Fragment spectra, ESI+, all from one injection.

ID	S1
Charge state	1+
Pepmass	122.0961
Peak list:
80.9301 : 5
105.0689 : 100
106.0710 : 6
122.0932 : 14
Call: The ion is C8H12N+. Confidence 1.00. RT 437 s.
Peak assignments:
m/z 105.0689 C8H9+ loss of NH3

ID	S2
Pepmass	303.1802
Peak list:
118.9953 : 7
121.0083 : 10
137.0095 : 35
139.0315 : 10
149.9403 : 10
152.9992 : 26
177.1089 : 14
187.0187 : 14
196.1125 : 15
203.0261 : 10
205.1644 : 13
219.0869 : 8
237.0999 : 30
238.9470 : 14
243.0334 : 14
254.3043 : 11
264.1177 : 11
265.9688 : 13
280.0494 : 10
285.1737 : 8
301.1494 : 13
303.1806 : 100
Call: Not annotated. RT 299 s.

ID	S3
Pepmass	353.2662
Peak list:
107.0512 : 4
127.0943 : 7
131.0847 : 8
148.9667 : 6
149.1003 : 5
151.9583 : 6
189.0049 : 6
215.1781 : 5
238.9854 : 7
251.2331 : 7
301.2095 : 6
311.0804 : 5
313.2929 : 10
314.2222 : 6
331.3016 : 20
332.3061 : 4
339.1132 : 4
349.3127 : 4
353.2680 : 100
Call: No annotation. RT 370 s.

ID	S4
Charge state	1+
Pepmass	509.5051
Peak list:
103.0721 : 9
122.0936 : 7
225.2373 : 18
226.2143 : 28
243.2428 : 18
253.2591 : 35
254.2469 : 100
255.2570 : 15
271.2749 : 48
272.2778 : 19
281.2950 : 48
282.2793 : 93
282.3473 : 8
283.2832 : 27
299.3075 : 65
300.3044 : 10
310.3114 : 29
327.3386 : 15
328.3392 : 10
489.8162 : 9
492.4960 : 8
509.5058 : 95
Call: Ion C32H65N2O2+, likely [M+H]+ of C32H64N2O2; structure open. Confidence 0.91. RT 559 s.
Structure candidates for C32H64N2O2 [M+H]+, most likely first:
N-[2-(tetradecanoylamino)ethyl]hexadecanamide, CCCCCCCCCCCCCCCC(=O)NCCNC(=O)CCCCCCCCCCCCC (0.50)
other (0.50)
Peak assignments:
m/z 226.2143 C14H28NO+
m/z 243.2428 C14H31N2O+
m/z 254.2469 C16H32NO+
m/z 271.2749 C16H35N2O+
m/z 281.2950 C18H37N2+
m/z 282.2793 C18H36NO+
m/z 310.3114 C20H40NO+ loss of C12H25NO
m/z 509.5058 C32H65N2O2+ precursor

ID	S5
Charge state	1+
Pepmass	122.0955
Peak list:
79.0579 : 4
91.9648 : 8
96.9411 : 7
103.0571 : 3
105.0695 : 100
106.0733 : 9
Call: The ion is C8H12N+. Confidence 1.00. RT 433 s.
Peak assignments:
m/z 105.0695 C8H9+ loss of NH3

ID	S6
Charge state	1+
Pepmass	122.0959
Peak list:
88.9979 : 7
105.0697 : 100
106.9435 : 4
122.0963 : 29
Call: The ion is C8H12N+. Confidence 1.00. RT 458 s.
Peak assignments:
m/z 105.0697 C8H9+ loss of NH3
m/z 122.0963 C8H12N+ precursor

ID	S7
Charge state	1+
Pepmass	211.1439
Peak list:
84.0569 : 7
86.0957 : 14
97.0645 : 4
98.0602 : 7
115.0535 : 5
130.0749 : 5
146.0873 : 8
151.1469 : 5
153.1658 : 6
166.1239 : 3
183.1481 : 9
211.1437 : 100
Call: Ion C11H19N2O2+, likely [M+H]+ of C11H18N2O2; structure open. Likely class: Carboxylic acids and derivatives. Confidence 0.95. RT 544 s.
Structure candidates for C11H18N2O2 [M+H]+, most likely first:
Cyclo(proline-leucine), CC(C)CC1NC(=O)C2CCCN2C1=O (0.33)
other (0.67)
Peak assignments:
m/z 86.0957 C5H12N+ loss of C6H7NO2
m/z 97.0645 C6H9O+ loss of C5H10N2O
m/z 98.0602 C5H8NO+ loss of C6H11NO
m/z 115.0535 C9H7+ loss of C2H12N2O2
m/z 183.1481 C10H19N2O+ loss of CO
m/z 211.1437 C11H19N2O2+ precursor

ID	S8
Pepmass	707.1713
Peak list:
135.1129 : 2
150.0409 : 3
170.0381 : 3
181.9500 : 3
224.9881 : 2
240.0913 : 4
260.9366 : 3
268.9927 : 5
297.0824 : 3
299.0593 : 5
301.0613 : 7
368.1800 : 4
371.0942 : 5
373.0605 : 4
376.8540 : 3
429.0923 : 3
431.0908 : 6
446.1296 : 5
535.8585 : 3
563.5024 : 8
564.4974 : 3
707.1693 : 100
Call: Unassigned. RT 475 s.

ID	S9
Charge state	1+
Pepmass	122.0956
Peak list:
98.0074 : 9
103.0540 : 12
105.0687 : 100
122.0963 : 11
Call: The ion is C8H12N+. Likely class: Benzene and substituted derivatives. Confidence 1.00. RT 432 s.
Peak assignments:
m/z 105.0687 C8H9+ loss of NH3
m/z 122.0963 C8H12N+ precursor

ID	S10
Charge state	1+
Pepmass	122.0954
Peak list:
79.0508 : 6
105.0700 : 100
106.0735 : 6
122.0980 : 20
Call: The ion is C8H12N+. Confidence 1.00. RT 409 s.
Peak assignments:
m/z 105.0700 C8H9+ loss of NH3

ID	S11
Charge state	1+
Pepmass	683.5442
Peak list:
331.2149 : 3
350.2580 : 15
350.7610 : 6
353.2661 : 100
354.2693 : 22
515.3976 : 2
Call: The ion is C38H76NaO8+. Confidence 0.99. RT 371 s.

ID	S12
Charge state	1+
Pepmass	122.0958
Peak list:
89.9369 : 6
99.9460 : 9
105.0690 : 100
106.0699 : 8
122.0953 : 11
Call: The ion is C8H12N+. Likely class: Benzene and substituted derivatives. Confidence 1.00. RT 290 s.
Peak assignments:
m/z 105.0690 C8H9+ loss of NH3
m/z 122.0953 C8H12N+ precursor

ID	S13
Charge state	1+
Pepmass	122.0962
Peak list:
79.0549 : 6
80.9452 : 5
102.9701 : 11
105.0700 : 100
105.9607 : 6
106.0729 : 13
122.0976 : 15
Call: The ion is C8H12N+. Likely class: Benzene and substituted derivatives. Confidence 1.00. RT 427 s.
Peak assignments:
m/z 79.0549 C6H7+ loss of C2H5N
m/z 105.0700 C8H9+ loss of NH3

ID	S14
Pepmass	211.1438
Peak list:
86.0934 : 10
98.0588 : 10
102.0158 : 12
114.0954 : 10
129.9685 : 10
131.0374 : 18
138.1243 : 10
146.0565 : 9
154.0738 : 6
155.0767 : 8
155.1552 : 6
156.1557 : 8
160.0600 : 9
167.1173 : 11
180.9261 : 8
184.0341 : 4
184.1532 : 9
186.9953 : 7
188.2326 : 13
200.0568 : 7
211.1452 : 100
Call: No confident match or formula. RT 315 s.

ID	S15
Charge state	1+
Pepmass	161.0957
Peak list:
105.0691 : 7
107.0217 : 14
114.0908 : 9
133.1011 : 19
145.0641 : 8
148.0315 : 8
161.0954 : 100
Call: The ion is C11H13O+. Confidence 0.92. RT 290 s.
Structure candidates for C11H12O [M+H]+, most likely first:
tetracyclo[5.3.1.02,4.08,10]undec-5-en-11-one, O=C1C2C=CC3CC3C1C1CC21 (0.26)
4-propa-1,2-dienylocta-1,4,6-trien-3-one, C=C=CC(=CC=CC)C(=O)C=C (0.09)
8-methyldeca-3,5,7-trien-9-yn-2-one, C#CC(C)=CC=CC=CC(C)=O (0.05)
other (0.60)
Peak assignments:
m/z 105.0691 C8H9+ loss of C3H4O
m/z 133.1011 C10H13+ loss of CO
m/z 145.0641 C10H9O+ loss of CH4
m/z 161.0954 C11H13O+ precursor

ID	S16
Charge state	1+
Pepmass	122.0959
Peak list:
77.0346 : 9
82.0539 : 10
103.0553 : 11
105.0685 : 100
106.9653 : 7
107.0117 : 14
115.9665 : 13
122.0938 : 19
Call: The ion is C8H12N+. Confidence 1.00. RT 436 s.
Peak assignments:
m/z 105.0685 C8H9+ loss of NH3

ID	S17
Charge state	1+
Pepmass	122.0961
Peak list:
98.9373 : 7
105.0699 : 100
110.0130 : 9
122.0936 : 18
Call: The ion is C8H12N+. Confidence 1.00. RT 449 s.
Peak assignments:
m/z 105.0699 C8H9+ loss of NH3

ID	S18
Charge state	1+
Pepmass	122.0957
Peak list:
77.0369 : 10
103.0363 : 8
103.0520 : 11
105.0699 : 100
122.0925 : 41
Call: The ion is C8H12N+. Likely class: Benzene and substituted derivatives. Confidence 1.00. RT 427 s.
Peak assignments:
m/z 105.0699 C8H9+ loss of NH3

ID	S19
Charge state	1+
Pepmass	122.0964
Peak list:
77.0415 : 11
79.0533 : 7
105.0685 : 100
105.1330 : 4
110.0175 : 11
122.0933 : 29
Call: The ion is C8H12N+. Confidence 1.00. RT 447 s.
Peak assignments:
m/z 79.0533 C6H7+ loss of C2H5N
m/z 105.0685 C8H9+ loss of NH3

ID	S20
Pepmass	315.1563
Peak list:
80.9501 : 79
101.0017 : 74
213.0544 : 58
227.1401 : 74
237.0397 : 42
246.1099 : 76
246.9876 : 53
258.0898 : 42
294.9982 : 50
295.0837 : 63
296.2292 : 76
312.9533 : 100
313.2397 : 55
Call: No annotation. RT 289 s.

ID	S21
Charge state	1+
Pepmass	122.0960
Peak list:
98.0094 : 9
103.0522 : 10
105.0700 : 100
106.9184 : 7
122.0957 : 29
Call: The ion is C8H12N+. Confidence 1.00. RT 454 s.
Peak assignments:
m/z 105.0700 C8H9+ loss of NH3
m/z 122.0957 C8H12N+ precursor

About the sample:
Study organism: Homo sapiens
MS platform: maXis
Sample: extract: SPE, 100% methanol elution; strain: Propionibacterium acnes HL036PA1; medium: reinforced clostridial medium; material: culture supernatant; method: C18 reverse phase, positive ESI, maXis Impact HD; setting: anaerobic
Study: HMP cultures full set
Accession: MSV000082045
